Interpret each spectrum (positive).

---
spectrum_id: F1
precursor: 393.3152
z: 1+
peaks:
  - [83.0847, 26, "C6H11+"]
  - [157.1013, 55, "C12H13+"]
  - [175.1119, 17, "C12H15O+"]
  - [183.1168, 28, "C14H15+"]
  - [193.1010, 15, "C15H13+"]
  - [195.1179, 35]
  - [207.1157, 29, "C16H15+"]
  - [208.1263, 21]
  - [209.1317, 53, "C16H17+"]
  - [210.1367, 14]
  - [211.1463, 22]
  - [221.1318, 24, "C17H17+"]
  - [222.1410, 24, "C17H18+•"]
  - [223.1468, 50]
  - [234.1404, 24, "C18H18+•"]
  - [235.1472, 75, "C18H19+"]
  - [249.1638, 100, "C19H21+"]
  - [250.1708, 78, "C19H22+•"]
  - [251.1783, 85, "C19H23+"]
  - [375.3045, 67, "C28H39+ (H2O lost)"]
  - [376.3077, 30]
  - [391.2841, 17]
Interpretation: Best ion formula, uncertain: C28H41O+. (p = 0.86). tR 5.4 min.

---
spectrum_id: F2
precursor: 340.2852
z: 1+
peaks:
  - [81.0701, 12, "C6H9+"]
  - [83.0855, 11, "C6H11+"]
  - [95.0857, 17, "C7H11+"]
  - [97.1014, 11, "C7H13+"]
  - [107.0857, 9, "C8H11+"]
  - [109.1012, 19, "C8H13+"]
  - [123.1163, 10, "C9H15+"]
  - [133.1011, 12, "C10H13+"]
  - [137.0951, 8, "C9H13O+"]
  - [142.1589, 46, "C9H20N+"]
  - [147.1168, 8, "C11H15+"]
  - [154.1222, 28, "C9H16NO+"]
  - [161.1325, 8, "C12H17+"]
  - [172.1331, 21, "C9H18NO2+"]
  - [245.2278, 9]
  - [263.2377, 13, "C18H31O+ (C2H7NO2 lost)"]
  - [280.2635, 81, "C18H34NO+ (C2H4O2 lost)"]
  - [281.2666, 18]
  - [298.2746, 100, "C18H36NO2+ (C2H2O lost)"]
  - [299.2779, 21]
  - [322.2749, 8, "C20H36NO2+ (H2O lost)"]
  - [340.2860, 63, "precursor"]
Interpretation: Ion C20H38NO3+, likely [M+H]+ of C20H37NO3; structure open. Likely class: Fatty Acyls. (p = 0.79). tR 5.6 min.

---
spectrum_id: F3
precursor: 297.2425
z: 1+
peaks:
  - [67.0546, 14, "C5H7+"]
  - [71.0860, 16, "C5H11+"]
  - [79.0549, 24, "C6H7+"]
  - [81.0701, 58, "C6H9+"]
  - [91.0543, 22, "C7H7+"]
  - [93.0697, 24, "C7H9+"]
  - [95.0853, 49, "C7H11+"]
  - [97.0644, 15, "C6H9O+"]
  - [99.0804, 30, "C6H11O+"]
  - [105.0693, 41, "C8H9+"]
  - [107.0850, 32, "C8H11+"]
  - [109.1002, 28, "C8H13+"]
  - [119.0848, 43, "C9H11+"]
  - [121.1017, 39, "C9H13+"]
  - [123.0811, 18, "C8H11O+"]
  - [131.0851, 23, "C10H11+"]
  - [135.1171, 26, "C10H15+"]
  - [147.1164, 100, "C11H15+"]
  - [153.1263, 14, "C10H17O+"]
  - [163.1112, 16, "C11H15O+"]
  - [165.1265, 23, "C11H17O+"]
  - [261.2215, 14, "C18H29O+ (2 H2O lost)"]
Interpretation: Ion formula C18H33O3+; adduct and structure open. (p = 1.00). tR 5.4 min.

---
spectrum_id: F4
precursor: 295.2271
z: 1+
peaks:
  - [79.0544, 46, "C6H7+"]
  - [81.0701, 36, "C6H9+"]
  - [83.0492, 23, "C5H7O+"]
  - [91.0542, 39, "C7H7+"]
  - [93.0698, 79, "C7H9+"]
  - [95.0492, 21, "C6H7O+"]
  - [95.0857, 48, "C7H11+"]
  - [97.0648, 18, "C6H9O+"]
  - [105.0699, 38, "C8H9+"]
  - [107.0854, 48, "C8H11+"]
  - [109.1006, 35, "C8H13+"]
  - [119.0857, 30, "C9H11+"]
  - [121.1014, 23, "C9H13+"]
  - [133.1009, 33, "C10H13+"]
  - [135.1163, 42, "C10H15+"]
  - [141.0909, 16, "C8H13O2+"]
  - [151.1116, 100, "C10H15O+"]
  - [153.1274, 23, "C10H17O+"]
  - [161.1328, 28, "C12H17+"]
  - [163.1120, 30, "C11H15O+"]
  - [179.1430, 88, "C12H19O+"]
  - [277.2162, 24, "C18H29O2+ (H2O lost)"]
Interpretation: Ion formula C18H31O3+; adduct and structure open. (p = 1.00). tR 5.2 min.

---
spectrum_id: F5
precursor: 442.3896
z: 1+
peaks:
  - [83.0852, 3]
  - [95.0867, 4]
  - [98.0965, 6, "C6H12N+"]
  - [99.0450, 4]
  - [112.1121, 6, "C7H14N+"]
  - [123.0411, 5]
  - [123.1161, 4, "C9H15+"]
  - [124.0842, 5]
  - [137.0554, 5]
  - [172.0978, 3]
  - [181.0843, 4]
  - [183.0621, 3]
  - [237.1115, 3]
  - [308.3310, 100, "C21H42N+"]
  - [309.3368, 20]
  - [326.3419, 80, "C21H44NO+"]
  - [327.3451, 23]
  - [328.3484, 5]
  - [378.3748, 5]
  - [424.3778, 22, "C26H50NO3+ (H2O lost)"]
  - [425.3838, 9]
  - [442.3906, 35, "precursor"]
Interpretation: Ion formula C26H52NO4+; adduct and structure open. (p = 0.94). tR 5.1 min.

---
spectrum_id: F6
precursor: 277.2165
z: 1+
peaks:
  - [67.0546, 19, "C5H7+"]
  - [79.0537, 36, "C6H7+"]
  - [81.0358, 17]
  - [81.0713, 42]
  - [91.0544, 57, "C7H7+"]
  - [93.0707, 100, "C7H9+"]
  - [95.0478, 32]
  - [95.0846, 40, "C7H11+"]
  - [105.0457, 23]
  - [105.0688, 59, "C8H9+"]
  - [107.0858, 66, "C8H11+"]
  - [109.1008, 22, "C8H13+"]
  - [119.0862, 20, "C9H11+"]
  - [121.0999, 31]
  - [133.1011, 23, "C10H13+"]
  - [135.1162, 62, "C10H15+"]
  - [149.1327, 27, "C11H17+"]
  - [151.1111, 52, "C10H15O+"]
  - [161.1313, 19]
  - [163.1103, 16]
  - [179.1407, 28]
  - [277.2144, 34, "precursor"]
Interpretation: Ion formula C18H29O2+; adduct and structure open. (p = 1.00). tR 5.2 min.

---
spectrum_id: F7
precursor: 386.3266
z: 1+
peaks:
  - [81.0700, 3]
  - [83.0865, 4]
  - [95.0851, 5, "C7H11+"]
  - [97.1013, 4, "C7H13+"]
  - [109.1007, 8, "C8H13+"]
  - [123.1162, 3]
  - [135.1178, 4]
  - [149.1326, 4, "C11H17+"]
  - [264.2695, 6]
  - [273.2557, 5]
  - [280.2985, 10]
  - [281.3026, 3]
  - [290.2852, 13]
  - [291.2696, 6]
  - [308.2955, 100, "C20H38NO+ (C2H6O3 lost)"]
  - [309.2979, 21]
  - [310.2999, 3]
  - [326.3061, 68, "C20H40NO2+ (C2H4O2 lost)"]
  - [327.3086, 14]
  - [350.3047, 5, "C22H40NO2+ (2 H2O lost)"]
  - [368.3170, 27]
  - [369.3193, 6]
Interpretation: Ion formula C22H44NO4+; adduct and structure open. (p = 1.00). tR 4.9 min.

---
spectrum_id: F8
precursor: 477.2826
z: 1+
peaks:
  - [97.0624, 2]
  - [123.0441, 2]
  - [123.0789, 3]
  - [137.0562, 2]
  - [179.0314, 100, "C7H8NaO4+"]
  - [179.1036, 2]
  - [180.0345, 10]
  - [181.0821, 2]
  - [197.0798, 2]
  - [211.0925, 1]
  - [271.1245, 1]
  - [285.0763, 2]
  - [306.2809, 2]
  - [321.2393, 22, "C18H34NaO3+"]
  - [322.2436, 6]
  - [349.1490, 1]
  - [357.2516, 2]
  - [371.2198, 2]
  - [474.2615, 2]
  - [475.2620, 3]
  - [475.3738, 2]
  - [477.2829, 88, "precursor"]
Interpretation: Ion C25H42NaO7+, likely [M+Na]+ of C25H42O7; structure open. (p = 0.91). tR 5.0 min.

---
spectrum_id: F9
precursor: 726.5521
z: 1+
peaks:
  - [252.2324, 48, "C16H30NO+"]
  - [253.2365, 8]
  - [259.2429, 17]
  - [276.2690, 100, "C19H34N+"]
  - [277.2722, 22]
  - [294.2794, 18, "C19H36NO+"]
  - [318.2800, 6, "C21H36NO+"]
  - [348.2906, 24, "C22H38NO2+"]
  - [366.3012, 15, "C22H40NO3+"]
  - [482.4729, 16, "C34H60N+"]
  - [483.4739, 6]
  - [498.4676, 16, "C34H60NO+"]
  - [499.4709, 5]
  - [510.4670, 38]
  - [511.4706, 15]
  - [528.4782, 40, "C35H62NO2+"]
  - [529.4816, 15]
  - [530.4933, 9, "C35H64NO2+"]
  - [546.4880, 22, "C35H64NO3+"]
  - [547.4934, 8]
  - [708.5402, 13, "C41H74NO8+ (H2O lost)"]
  - [709.5443, 5]
Interpretation: [M+H]+ of HexCer 35:3;O3, C41H75NO9. (p = 0.90). tR 7.0 min.

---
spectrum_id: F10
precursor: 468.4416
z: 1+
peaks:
  - [95.0849, 8, "C7H11+"]
  - [102.0886, 20]
  - [109.1019, 8, "C8H13+"]
  - [119.0851, 8, "C9H11+"]
  - [121.0993, 10]
  - [123.1132, 8]
  - [139.0750, 10, "C8H11O2+"]
  - [163.1113, 10, "C11H15O+"]
  - [179.0701, 9]
  - [179.1052, 8]
  - [181.0846, 7]
  - [209.0785, 12]
  - [225.0750, 7]
  - [237.1104, 9]
  - [267.1193, 10]
  - [311.2949, 67, "C20H39O2+"]
  - [312.3000, 7]
  - [328.3209, 15, "C20H42NO2+"]
  - [368.3528, 100, "C23H46NO2+"]
  - [369.3579, 32]
  - [443.3247, 11]
  - [468.4405, 52, "precursor"]
Interpretation: Ion formula C29H58NO3+; adduct and structure open. (p = 0.95). tR 5.6 min.
Candidates for C29H57NO3 [M+H]+, with the chance of each: CCCCCCCCCCCCCCCCCC(=O)OCCN1C(C)(C)CC(O)CC1(C)C: 14%; not listed: 86%

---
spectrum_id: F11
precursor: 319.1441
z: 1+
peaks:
  - [91.0539, 81, "C7H7+"]
  - [92.0581, 7]
  - [95.0851, 8, "C7H11+"]
  - [107.0850, 8, "C8H11+"]
  - [111.0794, 8, "C7H11O+"]
  - [119.0860, 14, "C9H11+"]
  - [132.0804, 100, "C9H10N+"]
  - [133.0995, 10]
  - [139.0750, 6, "C8H11O2+"]
  - [145.1016, 11, "C11H13+"]
  - [160.0781, 8]
  - [173.1310, 9]
  - [201.1027, 22, "C12H13N2O+"]
  - [219.1026, 17]
  - [234.1272, 21, "C17H16N+ (C3H3NO2 lost)"]
  - [253.1926, 6]
  - [276.1270, 8]
  - [281.1906, 7]
  - [291.1488, 46, "C19H19N2O+ (CO lost)"]
  - [292.1487, 9]
  - [299.1998, 10]
  - [319.1404, 12, "precursor"]
Interpretation: Ion C20H19N2O2+, likely [M+H]+ of C20H18N2O2; structure open. (p = 0.93). tR 4.7 min.
Candidates for C20H18N2O2 [M+H]+, with the chance of each: 3,6-dibenzylidene-1,4-dimethylpiperazine-2,5-dione, Cn1c(=O)c(=Cc2ccccc2)n(C)c(=O)c1=Cc1ccccc1: 48%; not listed: 52%

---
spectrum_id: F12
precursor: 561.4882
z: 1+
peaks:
  - [81.0700, 31, "C6H9+"]
  - [83.0856, 33, "C6H11+"]
  - [95.0854, 56, "C7H11+"]
  - [97.1013, 64, "C7H13+"]
  - [109.1008, 54, "C8H13+"]
  - [111.1164, 42, "C8H15+"]
  - [119.0859, 29, "C9H11+"]
  - [121.1012, 34, "C9H13+"]
  - [123.1166, 38, "C9H15+"]
  - [133.1009, 51, "C10H13+"]
  - [135.1167, 42, "C10H15+"]
  - [147.1163, 54, "C11H15+"]
  - [149.1319, 42, "C11H17+"]
  - [161.1322, 56, "C12H17+"]
  - [163.1482, 35, "C12H19+"]
  - [165.1272, 33, "C11H17O+"]
  - [175.1483, 44, "C13H19+"]
  - [179.1432, 28, "C12H19O+"]
  - [189.1630, 28, "C14H21+"]
  - [245.2267, 97, "C18H29+"]
  - [263.2369, 100, "C18H31O+"]
  - [561.4883, 70, "precursor"]
Interpretation: Ion formula C36H65O4+; adduct and structure open. Likely class: Fatty Acyls. (p = 1.00). tR 6.0 min.

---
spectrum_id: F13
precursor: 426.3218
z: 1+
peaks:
  - [109.1016, 8, "C8H13+"]
  - [111.0816, 7]
  - [119.0848, 7, "C9H11+"]
  - [123.1182, 11]
  - [137.0952, 10, "C9H13O+"]
  - [139.0744, 8, "C8H11O2+"]
  - [153.0795, 7]
  - [159.1152, 8]
  - [223.0923, 9]
  - [237.1132, 9]
  - [251.0903, 7]
  - [264.2691, 13, "C18H34N+"]
  - [289.2532, 9, "C20H33O+"]
  - [306.2798, 100, "C20H36NO+"]
  - [307.2839, 17]
  - [324.2913, 47]
  - [325.2924, 14]
  - [348.2880, 17]
  - [349.2941, 6]
  - [366.3000, 38, "C22H40NO3+ (C2H4O2 lost)"]
  - [367.2955, 8]
  - [424.2487, 6]
Interpretation: Ion C24H44NO5+, likely [M+H]+ of C24H43NO5; structure open. (p = 0.94). tR 4.9 min.
Candidates for C24H43NO5 [M+H]+, with the chance of each: N,O,O-Triacetylsphingosine, CCCCCCCCCCCCCC=CC(OC(C)=O)C(COC(C)=O)NC(C)=O: 44%; (3-acetyl-4-amino-5-hydroxy-2-oxoicos-6-en-3-yl) acetate, CCCCCCCCCCCCCC=CC(O)C(N)C(OC(C)=O)(C(C)=O)C(C)=O: 4%; not listed: 52%

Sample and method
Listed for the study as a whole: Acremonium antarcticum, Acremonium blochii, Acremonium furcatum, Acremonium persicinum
Instrument: impact HD
Preparation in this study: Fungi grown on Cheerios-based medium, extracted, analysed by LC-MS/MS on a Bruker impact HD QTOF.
Method: LC-MS/MS, Bruker impact HD
Medium: Cheerios-based medium
Data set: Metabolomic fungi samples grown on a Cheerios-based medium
